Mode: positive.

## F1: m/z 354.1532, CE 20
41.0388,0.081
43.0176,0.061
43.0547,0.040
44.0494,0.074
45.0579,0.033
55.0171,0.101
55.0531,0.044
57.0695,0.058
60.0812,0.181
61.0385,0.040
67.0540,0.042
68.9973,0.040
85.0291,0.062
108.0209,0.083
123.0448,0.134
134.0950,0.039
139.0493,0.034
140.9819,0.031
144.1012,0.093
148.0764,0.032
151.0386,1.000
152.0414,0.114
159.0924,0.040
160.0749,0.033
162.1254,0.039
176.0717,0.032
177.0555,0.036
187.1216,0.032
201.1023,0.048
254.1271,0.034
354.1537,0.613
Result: Ion formula C17H24NO7+; adduct and structure open. Confidence 0.96. Observed at 364 s.
Fragment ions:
  354.1537 C17H24NO7+ precursor
  151.0386 C8H7O3+
  144.1012 C7H14NO2+
  68.9973 C3HO2+
  67.0540 C5H7+
  60.0812 C3H10N+
  57.0695 C4H9+
  55.0531 C4H7+
  55.0171 C3H3O+
  44.0494 C2H6N+
  43.0547 C3H7+
  43.0176 C2H3O+
  41.0388 C3H5+

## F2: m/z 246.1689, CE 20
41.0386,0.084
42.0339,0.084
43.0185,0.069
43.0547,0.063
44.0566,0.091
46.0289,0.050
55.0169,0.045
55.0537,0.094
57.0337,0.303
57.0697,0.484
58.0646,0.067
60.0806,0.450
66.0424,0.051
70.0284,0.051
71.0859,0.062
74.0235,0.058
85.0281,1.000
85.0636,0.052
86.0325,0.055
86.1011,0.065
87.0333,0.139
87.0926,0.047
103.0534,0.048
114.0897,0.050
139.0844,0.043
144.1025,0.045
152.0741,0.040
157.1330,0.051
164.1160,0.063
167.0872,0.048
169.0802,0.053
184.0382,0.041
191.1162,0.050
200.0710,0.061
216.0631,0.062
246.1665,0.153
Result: Ion formula C12H24NO4+; adduct and structure open. Confidence 0.99. Observed at 364 s.
Fragment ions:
  246.1665 C12H24NO4+ precursor
  103.0534 C8H7+
  85.0636 C5H9O+
  85.0281 C4H5O2+
  74.0235 C2H4NO2+
  71.0859 C5H11+
  70.0284 C3H4NO+
  60.0806 C3H10N+
  58.0646 C3H8N+
  57.0697 C4H9+
  57.0337 C3H5O+
  55.0537 C4H7+
  55.0169 C3H3O+
  46.0289 CH4NO+
  43.0547 C3H7+
  43.0185 C2H3O+
  42.0339 C2H4N+
  41.0386 C3H5+

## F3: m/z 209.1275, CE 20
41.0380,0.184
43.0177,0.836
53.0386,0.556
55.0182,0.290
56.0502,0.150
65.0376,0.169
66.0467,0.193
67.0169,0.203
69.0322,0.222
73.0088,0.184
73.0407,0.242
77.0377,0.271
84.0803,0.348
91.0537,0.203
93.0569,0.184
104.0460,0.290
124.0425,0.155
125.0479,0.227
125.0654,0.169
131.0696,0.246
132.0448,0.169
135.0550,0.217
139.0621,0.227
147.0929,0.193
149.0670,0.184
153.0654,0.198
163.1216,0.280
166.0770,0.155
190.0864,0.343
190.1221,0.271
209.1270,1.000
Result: Ion formula C11H17N2O2+; adduct and structure open. Confidence 0.91. Observed at 364 s.
Fragment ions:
  209.1270 C11H17N2O2+ precursor
  163.1216 C10H15N2+ loss of CH2O2
  153.0654 C7H9N2O2+ loss of C4H8
  139.0621 C7H9NO2+•
  135.0550 C7H7N2O+ loss of C4H10O
  132.0448 C8H6NO+ loss of C3H11NO
  93.0569 C6H7N+•
  91.0537 C7H7+
  84.0803 C5H10N+
  77.0377 C6H5+
  67.0169 C4H3O+
  65.0376 C5H5+
  56.0502 C3H6N+
  55.0182 C3H3O+
  53.0386 C4H5+
  43.0177 C2H3O+
  41.0380 C3H5+

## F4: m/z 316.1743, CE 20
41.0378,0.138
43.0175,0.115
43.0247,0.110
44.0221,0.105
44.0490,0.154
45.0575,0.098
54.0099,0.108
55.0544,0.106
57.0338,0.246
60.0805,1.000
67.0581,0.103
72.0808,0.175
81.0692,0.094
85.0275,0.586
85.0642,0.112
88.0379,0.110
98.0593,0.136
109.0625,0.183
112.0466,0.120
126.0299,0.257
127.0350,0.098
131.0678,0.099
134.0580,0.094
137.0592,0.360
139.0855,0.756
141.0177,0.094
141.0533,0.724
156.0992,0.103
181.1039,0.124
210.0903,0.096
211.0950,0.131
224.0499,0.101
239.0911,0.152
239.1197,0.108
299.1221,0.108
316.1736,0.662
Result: [M+H]+ of CAR 8:2;O2, C15H25NO6 (rule-based lipid annotation). The places of the oxygens and of any double bond are not determined. Observed at 365 s.
Fragment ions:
  316.1736 C15H26NO6+ precursor
  239.0911 C12H15O5+ loss of C3H11NO
  211.0950 C11H15O4+
  141.0533 C7H9O3+
  141.0177 C6H5O4+
  137.0592 C8H9O2+
  126.0299 C6H6O3+•
  98.0593 C5H8NO+
  85.0642 C5H9O+
  85.0275 C4H5O2+
  81.0692 C6H9+
  72.0808 C4H10N+
  60.0805 C3H10N+
  57.0338 C3H5O+
  55.0544 C4H7+
  44.0490 C2H6N+
  43.0175 C2H3O+
  41.0378 C3H5+

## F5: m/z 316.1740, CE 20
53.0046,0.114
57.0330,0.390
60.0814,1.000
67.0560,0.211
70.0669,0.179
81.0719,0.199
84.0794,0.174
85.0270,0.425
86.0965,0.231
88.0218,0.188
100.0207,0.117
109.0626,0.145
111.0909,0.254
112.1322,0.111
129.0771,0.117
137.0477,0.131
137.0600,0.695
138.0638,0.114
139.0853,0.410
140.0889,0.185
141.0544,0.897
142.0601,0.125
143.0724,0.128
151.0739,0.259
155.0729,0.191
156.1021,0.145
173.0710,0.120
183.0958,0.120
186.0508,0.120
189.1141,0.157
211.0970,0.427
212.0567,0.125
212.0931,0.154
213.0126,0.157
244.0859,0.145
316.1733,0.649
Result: Fragments are those of a acylcarnitine. Mass fits CAR 8:2;O2, C15H25NO6, as [M+H]+. Only the carbons, unsaturation and extra oxygens of the chain are known. Observed at 365 s.
Fragment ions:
  316.1733 C15H26NO6+ precursor
  189.1141 C12H15NO+•
  186.0508 C8H10O5+•
  156.1021 C8H14NO2+
  155.0729 C11H9N+•
  151.0739 C9H11O2+
  143.0724 C10H9N+•
  141.0544 C7H9O3+
  137.0600 C8H9O2+
  86.0965 C5H12N+
  60.0814 C3H10N+
  57.0330 C3H5O+

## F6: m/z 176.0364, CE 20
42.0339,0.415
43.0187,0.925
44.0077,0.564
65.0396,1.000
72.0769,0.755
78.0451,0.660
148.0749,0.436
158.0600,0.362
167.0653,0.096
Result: Unknown. Observed at 366 s.

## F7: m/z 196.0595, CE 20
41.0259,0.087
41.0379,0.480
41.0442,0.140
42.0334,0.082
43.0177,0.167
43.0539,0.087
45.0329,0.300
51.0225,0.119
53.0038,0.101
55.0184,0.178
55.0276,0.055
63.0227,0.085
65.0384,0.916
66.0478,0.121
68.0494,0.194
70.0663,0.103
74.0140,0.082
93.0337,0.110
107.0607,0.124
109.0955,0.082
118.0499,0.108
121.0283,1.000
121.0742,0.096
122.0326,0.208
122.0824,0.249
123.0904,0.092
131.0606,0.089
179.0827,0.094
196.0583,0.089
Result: Likely formula C9H9NO4 ([M+H]+, ion C9H10NO4+). Confidence 0.95. Observed at 366 s.
Fragment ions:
  196.0583 C9H10NO4+ precursor
  121.0283 C7H5O2+ loss of C2H5NO2
  93.0337 C6H5O+
  68.0494 C4H6N+
  65.0384 C5H5+
  63.0227 C5H3+
  55.0184 C3H3O+
  51.0225 C4H3+
  45.0329 C2H5O+
  43.0539 C3H7+
  43.0177 C2H3O+
  42.0334 C2H4N+
  41.0379 C3H5+
Ranked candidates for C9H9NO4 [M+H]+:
  0.07 Salicyluric acid, O=C(O)CNC(=O)c1ccccc1O
  0.04 4-Hydroxyhippuric acid, O=C(O)CNC(=O)c1ccc(O)cc1
  0.03 salamidacetic acid, NC(=O)c1ccccc1OCC(=O)O
  0.86 not listed

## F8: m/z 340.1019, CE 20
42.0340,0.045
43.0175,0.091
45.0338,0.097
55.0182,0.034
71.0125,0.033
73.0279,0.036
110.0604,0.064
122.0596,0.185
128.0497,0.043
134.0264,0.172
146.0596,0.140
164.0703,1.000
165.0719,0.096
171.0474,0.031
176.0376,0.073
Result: Likely formula C15H17NO8 ([M+H]+, ion C15H18NO8+). Confidence 0.94. Observed at 366 s.
Fragment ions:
  164.0703 C9H10NO2+
  146.0596 C9H8NO+
  128.0497 C9H6N+
  122.0596 C7H8NO+
  110.0604 C6H8NO+
  45.0338 C2H5O+
  43.0175 C2H3O+
  42.0340 C2H4N+
Ranked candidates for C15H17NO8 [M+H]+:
  0.18 O=C1CCc2cc(OC3OC(C(=O)O)C(O)C(O)C3O)ccc2N1
  0.06 C=CC(=O)Nc1ccc(OC2OC(C(=O)O)C(O)C(O)C2O)cc1
  0.03 O=C1CCc2ccc(OC3OC(C(=O)O)C(O)C(O)C3O)cc2N1 (in silico)
  0.73 not listed

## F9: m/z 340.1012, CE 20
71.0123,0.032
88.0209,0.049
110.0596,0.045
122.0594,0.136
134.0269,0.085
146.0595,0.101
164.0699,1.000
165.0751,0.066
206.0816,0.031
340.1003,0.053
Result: Likely formula C15H17NO8 ([M+H]+, ion C15H18NO8+). Confidence 0.95. Observed at 367 s.
Fragment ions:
  340.1003 C15H18NO8+ precursor
  164.0699 C9H10NO2+
  146.0595 C9H8NO+
  122.0594 C7H8NO+
  110.0596 C6H8NO+
Ranked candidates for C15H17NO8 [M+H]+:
  0.18 O=C1CCc2cc(OC3OC(C(=O)O)C(O)C(O)C3O)ccc2N1
  0.06 C=CC(=O)Nc1ccc(OC2OC(C(=O)O)C(O)C(O)C2O)cc1
  0.03 O=C1CCc2ccc(OC3OC(C(=O)O)C(O)C(O)C3O)cc2N1 (in silico)
  0.73 not listed

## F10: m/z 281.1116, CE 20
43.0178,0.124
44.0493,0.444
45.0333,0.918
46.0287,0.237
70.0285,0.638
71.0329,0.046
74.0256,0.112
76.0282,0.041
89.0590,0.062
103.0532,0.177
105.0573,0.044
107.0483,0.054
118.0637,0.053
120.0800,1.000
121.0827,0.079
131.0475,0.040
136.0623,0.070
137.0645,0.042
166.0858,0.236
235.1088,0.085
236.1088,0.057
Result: Likely formula C13H16N2O5 ([M+H]+, ion C13H17N2O5+). Confidence 0.97. Observed at 368 s.
Fragment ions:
  166.0858 C9H12NO2+
  120.0800 C8H10N+
  118.0637 C8H8N+
  107.0483 C7H7O+
  103.0532 C8H7+
  89.0590 C4H9O2+
  70.0285 C3H4NO+
  46.0287 CH4NO+
  45.0333 C2H5O+
  44.0493 C2H6N+
  43.0178 C2H3O+
Ranked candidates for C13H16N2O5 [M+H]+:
  0.45 beta-aspartyl-phenylalanine, NC(CC(=O)NC(Cc1ccccc1)C(=O)O)C(=O)O
  0.55 not listed

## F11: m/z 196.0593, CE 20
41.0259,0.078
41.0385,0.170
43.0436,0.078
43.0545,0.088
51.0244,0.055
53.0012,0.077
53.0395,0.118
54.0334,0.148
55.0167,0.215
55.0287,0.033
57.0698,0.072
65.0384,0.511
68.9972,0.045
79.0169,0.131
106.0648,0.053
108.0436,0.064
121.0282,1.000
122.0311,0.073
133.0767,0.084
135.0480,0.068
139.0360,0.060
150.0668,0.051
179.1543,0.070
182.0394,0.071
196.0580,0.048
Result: Likely formula C9H9NO4 ([M+H]+, ion C9H10NO4+). Confidence 0.95. Observed at 368 s.
Fragment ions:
  196.0580 C9H10NO4+ precursor
  121.0282 C7H5O2+ loss of C2H5NO2
  108.0436 C6H6NO+ loss of C3H4O3
  106.0648 C7H8N+ loss of C2H2O4
  79.0169 C5H3O+
  68.9972 C3HO2+
  65.0384 C5H5+
  55.0167 C3H3O+
  54.0334 C3H4N+
  53.0012 C3HO+
  43.0545 C3H7+
  41.0385 C3H5+
Ranked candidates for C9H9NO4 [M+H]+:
  0.07 Salicyluric acid, O=C(O)CNC(=O)c1ccccc1O
  0.04 4-Hydroxyhippuric acid, O=C(O)CNC(=O)c1ccc(O)cc1
  0.03 salamidacetic acid, NC(=O)c1ccccc1OCC(=O)O
  0.86 not listed

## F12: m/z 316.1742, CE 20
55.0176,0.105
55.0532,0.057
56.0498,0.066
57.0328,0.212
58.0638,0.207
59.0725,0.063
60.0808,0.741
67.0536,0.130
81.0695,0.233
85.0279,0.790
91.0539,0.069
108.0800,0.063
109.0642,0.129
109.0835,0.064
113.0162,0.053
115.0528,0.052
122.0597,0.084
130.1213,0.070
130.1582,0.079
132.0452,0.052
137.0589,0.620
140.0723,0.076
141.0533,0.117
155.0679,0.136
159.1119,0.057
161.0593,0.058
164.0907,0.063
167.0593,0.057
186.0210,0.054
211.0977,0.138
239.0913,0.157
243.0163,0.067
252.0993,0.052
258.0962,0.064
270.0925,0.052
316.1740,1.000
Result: CAR 8:2;O2, C15H25NO6, [M+H]+; acylcarnitine by its class-specific fragments. Observed at 368 s.
Fragment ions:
  316.1740 C15H26NO6+ precursor
  258.0962 C11H16NO6+ loss of C4H10
  239.0913 C12H15O5+ loss of C3H11NO
  211.0977 C14H13NO+•
  164.0907 C6H14NO4+
  161.0593 C10H9O2+
  141.0533 C7H9O3+
  137.0589 C8H9O2+
  130.1582 C8H20N+
  130.1213 C7H16NO+
  122.0597 C7H8NO+
  115.0528 C9H7+
  109.0642 C7H9O+
  108.0800 C7H10N+
  91.0539 C7H7+
  85.0279 C4H5O2+
  81.0695 C6H9+
  67.0536 C5H7+
  60.0808 C3H10N+
  57.0328 C3H5O+
  56.0498 C3H6N+
  55.0532 C4H7+
  55.0176 C3H3O+

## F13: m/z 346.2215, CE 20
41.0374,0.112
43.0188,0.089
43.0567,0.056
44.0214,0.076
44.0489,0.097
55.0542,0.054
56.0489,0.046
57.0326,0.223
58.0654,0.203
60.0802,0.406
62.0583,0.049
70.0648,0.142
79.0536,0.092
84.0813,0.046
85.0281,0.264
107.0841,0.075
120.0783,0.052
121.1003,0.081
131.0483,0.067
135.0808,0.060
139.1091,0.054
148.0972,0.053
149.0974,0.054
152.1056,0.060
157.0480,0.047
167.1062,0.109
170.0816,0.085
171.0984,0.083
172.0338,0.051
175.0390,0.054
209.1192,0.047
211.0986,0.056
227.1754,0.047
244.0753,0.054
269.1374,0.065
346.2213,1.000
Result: Lipid: CAR 10:1;O2 (C17H31NO6, [M+H]+). The places of the oxygens and of any double bond are not determined. Observed at 368 s.
Fragment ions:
  346.2213 C17H32NO6+ precursor
  269.1374 C14H21O5+ loss of C3H11NO
  175.0390 C10H7O3+
  167.1062 C10H15O2+
  157.0480 C7H9O4+
  152.1056 C9H14NO+
  135.0808 C9H11O+
  131.0483 C9H7O+
  121.1003 C9H13+
  85.0281 C4H5O2+
  84.0813 C5H10N+
  79.0536 C6H7+
  70.0648 C4H8N+
  60.0802 C3H10N+
  58.0654 C3H8N+
  57.0326 C3H5O+
  56.0489 C3H6N+
  55.0542 C4H7+
  44.0489 C2H6N+

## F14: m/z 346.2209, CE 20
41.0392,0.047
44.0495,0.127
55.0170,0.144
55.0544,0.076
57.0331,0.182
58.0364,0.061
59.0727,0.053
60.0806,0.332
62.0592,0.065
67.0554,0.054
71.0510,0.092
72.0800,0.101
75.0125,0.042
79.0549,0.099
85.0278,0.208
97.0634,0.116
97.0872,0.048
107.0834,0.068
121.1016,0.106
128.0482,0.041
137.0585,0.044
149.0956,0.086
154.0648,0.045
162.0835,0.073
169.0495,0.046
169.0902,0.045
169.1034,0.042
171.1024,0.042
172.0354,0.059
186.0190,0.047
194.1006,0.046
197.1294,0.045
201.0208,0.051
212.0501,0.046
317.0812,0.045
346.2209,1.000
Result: acylcarnitine; CAR 10:1;O2; C17H31NO6; [M+H]+. Observed at 369 s.
Fragment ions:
  346.2209 C17H32NO6+ precursor
  194.1006 C7H16NO5+
  172.0354 C7H8O5+•
  169.0495 C8H9O4+
  154.0648 C11H8N+
  149.0956 C10H13O+
  137.0585 C8H9O2+
  128.0482 C9H6N+
  121.1016 C9H13+
  97.0634 C6H9O+
  85.0278 C4H5O2+
  79.0549 C6H7+
  72.0800 C4H10N+
  62.0592 C2H8NO+
  60.0806 C3H10N+
  57.0331 C3H5O+
  55.0544 C4H7+
  55.0170 C3H3O+
  44.0495 C2H6N+
  41.0392 C3H5+

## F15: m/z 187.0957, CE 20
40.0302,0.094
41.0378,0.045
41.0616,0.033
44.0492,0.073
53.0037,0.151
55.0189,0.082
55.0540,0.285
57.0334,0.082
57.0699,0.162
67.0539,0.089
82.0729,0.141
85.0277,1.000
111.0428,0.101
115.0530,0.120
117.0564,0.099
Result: Ion formula C9H15O4+; adduct and structure open. Confidence 0.92. Observed at 369 s.
Fragment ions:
  115.0530 C9H7+ loss of H8O4
  111.0428 C6H7O2+ loss of C3H8O2
  85.0277 C4H5O2+
  67.0539 C5H7+
  57.0699 C4H9+
  57.0334 C3H5O+
  55.0540 C4H7+
  41.0378 C3H5+

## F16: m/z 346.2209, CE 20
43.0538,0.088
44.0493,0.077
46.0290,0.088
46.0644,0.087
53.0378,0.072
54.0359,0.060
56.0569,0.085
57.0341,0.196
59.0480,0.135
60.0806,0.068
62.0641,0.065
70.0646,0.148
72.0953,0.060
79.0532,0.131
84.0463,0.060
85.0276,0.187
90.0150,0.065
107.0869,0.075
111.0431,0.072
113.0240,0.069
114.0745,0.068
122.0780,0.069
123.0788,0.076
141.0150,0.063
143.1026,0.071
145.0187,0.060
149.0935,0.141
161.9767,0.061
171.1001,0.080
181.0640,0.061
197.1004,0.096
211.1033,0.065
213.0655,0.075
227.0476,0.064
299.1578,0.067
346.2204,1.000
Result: Lipid: CAR 10:1;O2 (C17H31NO6, [M+H]+). The places of the oxygens and of any double bond are not determined. Observed at 370 s.
Fragment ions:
  346.2204 C17H32NO6+ precursor
  197.1004 C7H17O6+
  181.0640 C13H9O+
  171.1001 C9H15O3+
  111.0431 C6H7O2+
  85.0276 C4H5O2+
  79.0532 C6H7+
  70.0646 C4H8N+
  60.0806 C3H10N+
  59.0480 C3H7O+
  57.0341 C3H5O+
  53.0378 C4H5+
  46.0644 C2H8N+
  46.0290 CH4NO+
  44.0493 C2H6N+
  43.0538 C3H7+

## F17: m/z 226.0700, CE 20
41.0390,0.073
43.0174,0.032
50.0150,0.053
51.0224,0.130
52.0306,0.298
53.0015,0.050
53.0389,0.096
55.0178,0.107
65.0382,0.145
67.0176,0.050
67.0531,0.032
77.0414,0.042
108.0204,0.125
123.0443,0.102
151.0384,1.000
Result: Ion formula C10H12NO5+; adduct and structure open. Class: Carboxylic acids and derivatives. Confidence 0.99. Observed at 371 s.
Fragment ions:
  151.0384 C8H7O3+ loss of C2H5NO2
  123.0443 C7H7O2+
  108.0204 C6H4O2+•
  67.0176 C4H3O+
  65.0382 C5H5+
  55.0178 C3H3O+
  53.0389 C4H5+
  53.0015 C3HO+
  51.0224 C4H3+
  41.0390 C3H5+

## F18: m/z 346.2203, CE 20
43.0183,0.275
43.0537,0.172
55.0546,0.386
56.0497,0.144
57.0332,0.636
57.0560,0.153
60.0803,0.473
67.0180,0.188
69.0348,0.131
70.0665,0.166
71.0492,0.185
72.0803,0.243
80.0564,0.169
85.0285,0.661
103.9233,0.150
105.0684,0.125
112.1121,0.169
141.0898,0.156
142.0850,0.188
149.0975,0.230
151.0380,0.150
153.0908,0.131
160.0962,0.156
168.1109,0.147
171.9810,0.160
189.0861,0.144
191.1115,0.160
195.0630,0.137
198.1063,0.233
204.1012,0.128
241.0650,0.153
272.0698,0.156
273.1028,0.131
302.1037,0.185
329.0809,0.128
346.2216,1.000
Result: Level 3: CAR 10:1;O2 | C17H31NO6 | [M+H]+. The places of the oxygens and of any double bond are not determined. Observed at 371 s.
Fragment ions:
  346.2216 C17H32NO6+ precursor
  160.0962 C7H14NO3+
  153.0908 C9H13O2+
  151.0380 C8H7O3+
  142.0850 C7H12NO2+
  141.0898 C8H13O2+
  112.1121 C7H14N+
  85.0285 C4H5O2+
  72.0803 C4H10N+
  71.0492 C4H7O+
  67.0180 C4H3O+
  60.0803 C3H10N+
  57.0332 C3H5O+
  56.0497 C3H6N+
  55.0546 C4H7+
  43.0537 C3H7+
  43.0183 C2H3O+

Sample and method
Species: Homo sapiens
Instrument: Bruker TIMS tof MS
Preparation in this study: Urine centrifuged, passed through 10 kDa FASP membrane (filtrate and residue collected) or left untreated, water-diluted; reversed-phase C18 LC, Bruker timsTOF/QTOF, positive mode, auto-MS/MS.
Extract: FASP residue (concentrate)
Material: urine
This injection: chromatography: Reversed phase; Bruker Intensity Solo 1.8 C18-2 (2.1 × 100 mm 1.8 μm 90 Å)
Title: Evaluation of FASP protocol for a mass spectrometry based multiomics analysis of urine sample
